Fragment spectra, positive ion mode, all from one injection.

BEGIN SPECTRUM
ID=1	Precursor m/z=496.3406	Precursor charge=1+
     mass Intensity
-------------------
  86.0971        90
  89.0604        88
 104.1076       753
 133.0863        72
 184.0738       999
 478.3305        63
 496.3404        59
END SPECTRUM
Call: Fragment formulas: 184.0738 C5H15NO4P+, 104.1076 C5H14NO+, 86.0971 C5H12N+. Level 3: LPC 16:0 | C24H50NO7P | [M+H]+. RT 3.6 min. Energy setting: 27.5.

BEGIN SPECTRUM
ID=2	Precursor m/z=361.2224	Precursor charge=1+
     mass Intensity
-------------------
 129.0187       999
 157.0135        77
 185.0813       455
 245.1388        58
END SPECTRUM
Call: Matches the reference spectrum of Tributyl citrate. Formula C18H32O7, ion [M+H]+, structure CCCCOC(=O)CC(O)(CC(=O)OCCCC)C(=O)OCCCC. RT 3.5 min. Energy setting: 27.5.

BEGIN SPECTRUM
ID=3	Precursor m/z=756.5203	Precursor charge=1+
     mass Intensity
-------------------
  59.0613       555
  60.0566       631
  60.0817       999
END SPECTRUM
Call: No annotation. RT 3.5 min. Energy setting: 27.5.

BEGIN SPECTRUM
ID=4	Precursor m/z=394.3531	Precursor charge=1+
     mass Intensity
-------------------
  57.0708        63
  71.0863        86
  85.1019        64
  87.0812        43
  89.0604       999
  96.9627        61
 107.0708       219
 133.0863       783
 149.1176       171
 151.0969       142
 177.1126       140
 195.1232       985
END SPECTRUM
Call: C21H48NO5+; most likely C21H44O5 as [M+NH4]+. No structure assigned. Confidence 0.97. RT 3.5 min. Energy setting: 27.5.
Structure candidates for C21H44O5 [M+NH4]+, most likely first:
  0.09 2-[2-[2-(2-tridecoxyethoxy)ethoxy]ethoxy]ethanol, CCCCCCCCCCCCCOCCOCCOCCOCCO
  0.06 2-[2-[2-(2-tridecan-7-yloxyethoxy)ethoxy]ethoxy]ethanol, CCCCCCC(CCCCCC)OCCOCCOCCOCCO
  0.04 CCCCCCCCCCCC(C)OCCOCCOCCOCCO (in silico)
  0.81 not listed

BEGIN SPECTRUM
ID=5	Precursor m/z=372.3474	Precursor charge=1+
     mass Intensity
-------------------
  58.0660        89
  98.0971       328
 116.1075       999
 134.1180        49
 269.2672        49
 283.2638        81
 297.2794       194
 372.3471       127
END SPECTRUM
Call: C22H46NO3+; most likely C22H45NO3 as [M+H]+. No structure assigned. Confidence 0.99. RT 3.5 min. Energy setting: 27.5.
Structure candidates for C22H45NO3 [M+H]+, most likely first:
  0.30 N,N-bis(2-hydroxypropyl)hexadecanamide, CCCCCCCCCCCCCCCC(=O)N(CC(C)O)CC(C)O
  0.70 not listed

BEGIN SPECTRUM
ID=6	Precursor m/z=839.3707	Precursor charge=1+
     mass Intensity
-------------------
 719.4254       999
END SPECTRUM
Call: No annotation. RT 3.5 min. Energy setting: 27.5.

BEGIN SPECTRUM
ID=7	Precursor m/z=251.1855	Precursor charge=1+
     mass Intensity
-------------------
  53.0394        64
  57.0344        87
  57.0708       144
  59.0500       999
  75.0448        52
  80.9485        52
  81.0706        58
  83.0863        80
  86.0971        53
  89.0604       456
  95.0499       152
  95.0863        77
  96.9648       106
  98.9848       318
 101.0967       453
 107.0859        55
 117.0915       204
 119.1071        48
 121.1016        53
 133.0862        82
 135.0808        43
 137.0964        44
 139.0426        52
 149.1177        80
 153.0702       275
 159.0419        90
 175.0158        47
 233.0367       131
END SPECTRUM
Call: Assigned ions: 89.0604 C4H9O2+, 59.0500 C3H7O+. C12H27O5+; most likely C12H26O5 as [M+H]+. No structure assigned. Confidence 0.96. RT 3.6 min. Energy setting: 27.5.

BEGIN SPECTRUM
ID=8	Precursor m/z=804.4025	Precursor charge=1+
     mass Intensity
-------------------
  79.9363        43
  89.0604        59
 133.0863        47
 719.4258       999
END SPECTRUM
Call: Unknown. RT 3.5 min. Energy setting: 27.5.

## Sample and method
Organism or sample type: Homo sapiens
Acquired on: Thermo Q Exactive Orbitrap
Clinical group: healthy
Extract: acetonitrile phase (polar lipids)
Material: adipose tissue
Run details: extraction phase: ACN; chromatography: Reversed phase; Thermo Accucore C18 (150 x 2.1mm,2.6um); sample source: Gluteal WAT
Project: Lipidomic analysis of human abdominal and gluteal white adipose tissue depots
